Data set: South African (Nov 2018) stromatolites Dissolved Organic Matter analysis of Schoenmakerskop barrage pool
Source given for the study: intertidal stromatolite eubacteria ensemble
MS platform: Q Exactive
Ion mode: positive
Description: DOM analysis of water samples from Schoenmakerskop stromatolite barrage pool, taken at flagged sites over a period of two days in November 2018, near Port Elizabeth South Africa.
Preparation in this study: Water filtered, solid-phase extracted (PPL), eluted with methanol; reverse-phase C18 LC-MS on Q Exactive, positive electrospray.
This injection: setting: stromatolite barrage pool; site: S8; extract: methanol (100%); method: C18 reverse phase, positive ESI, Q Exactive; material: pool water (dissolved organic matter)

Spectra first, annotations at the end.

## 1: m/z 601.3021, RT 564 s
97.0648 / 31 C6H9O+
107.0854 / 35 C8H11+
109.1014 / 28
119.0854 / 30 C9H11+
121.1012 / 30
133.1008 / 39
239.1202 / 29
281.1276 / 32 C17H17N2O2+
299.1389 / 704 C17H19N2O3+
313.1547 / 667 C18H21N2O3+
315.1692 / 29 C18H23N2O3+
446.2075 / 88 C26H28N3O4+
557.2375 / 28
601.3008 / 1000 precursor
## 2: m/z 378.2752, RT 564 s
95.0855 / 27 C7H11+
109.1012 / 26 C8H13+
129.0909 / 37 C7H13O2+
164.1433 / 81 C11H18N+
206.1662 / 99 C14H22O+•
248.1757 / 66 C14H22N3O+
259.2057 / 37 C18H27O+
287.2004 / 29 C19H27O2+ (C2H9N3O lost)
304.2275 / 25 C19H30NO2+ (C2H6N2O lost)
319.2267 / 221 C20H31O3+ (CH5N3 lost)
346.2487 / 294 C20H32N3O2+ (CH4O lost)
360.2619 / 61
361.2005 / 26
378.2750 / 1000 precursor
## 3: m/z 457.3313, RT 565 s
81.0700 / 212 C6H9+
93.0699 / 163 C7H9+
95.0855 / 173 C7H11+
105.0699 / 158 C8H9+
107.0855 / 174 C8H11+
123.1167 / 422 C9H15+
159.0804 / 349 C11H11O+
171.1167 / 164 C13H15+
199.1116 / 388 C14H15O+
213.1273 / 177 C15H17O+
315.1952 / 232 C20H27O3+
317.2110 / 475 C20H29O3+
355.2267 / 1000 C23H31O3+
439.3210 / 739 C29H43O3+ (H2O lost)
## 4: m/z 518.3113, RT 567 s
80.0496 / 433 C5H6N+
82.0652 / 291 C5H8N+
94.0651 / 61 C6H8N+
97.0647 / 452 C6H9O+
140.0704 / 338 C7H10NO2+
194.1173 / 100 C11H16NO2+
254.1384 / 97 C13H20NO4+
327.1952 / 77 C21H27O3+
422.2687 / 119 C27H36NO3+ (C2H8O4 lost)
440.2792 / 254 C27H38NO4+ (C2H6O3 lost)
456.3104 / 60 C28H42NO4+ (CH2O3 lost)
482.2899 / 62 C29H40NO5+ (2 H2O lost)
500.3003 / 700 C29H42NO6+ (H2O lost)
518.3108 / 1000 precursor
## 5: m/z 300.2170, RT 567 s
81.0700 / 109 C6H9+
83.0856 / 90 C6H11+
93.0699 / 63 C7H9+
95.0854 / 123 C7H11+
97.1012 / 66 C7H13+
102.0549 / 1000 C4H8NO2+
107.0854 / 83 C8H11+
109.1012 / 94 C8H13+
121.1011 / 96
123.1167 / 62 C9H15+
145.1010 / 88 C11H13+
146.1046 / 67
163.1481 / 75 C12H19+
265.1788 / 83 C16H25O3+ (H2O + NH3 lost)

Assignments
1 (601.3021): Likely formula C34H40N4O6 ([M+H]+, ion C34H41N4O6+). Class: Tetrapyrroles and derivatives.
Chance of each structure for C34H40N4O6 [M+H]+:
C=CC1=C(C)C(Cc2[nH]c(C=c3[nH]c(=CC4=NC(=O)C(C)C4=CC)c(C)c3CCC(=O)O)c(CCC(=O)OC)c2C)NC1=O, p=17%
CC=C1C(=Cc2[nH]c(C=c3[nH]c(=CC4=NC(=O)C(CC)=C4C)c(C)c3CCC(=O)O)c(CCC(=O)OC)c2C)NC(=O)C1C, p=13%
not listed, p=70%
2 (378.2752): Likely formula C21H35N3O3 ([M+H]+, ion C21H36N3O3+).
3 (457.3313): Composition C29H45O4+; not identified further.
4 (518.3113): Composition C29H44NO7+; not identified further.
5 (300.2170): Composition C16H30NO4+; not identified further. (p = 1.00)
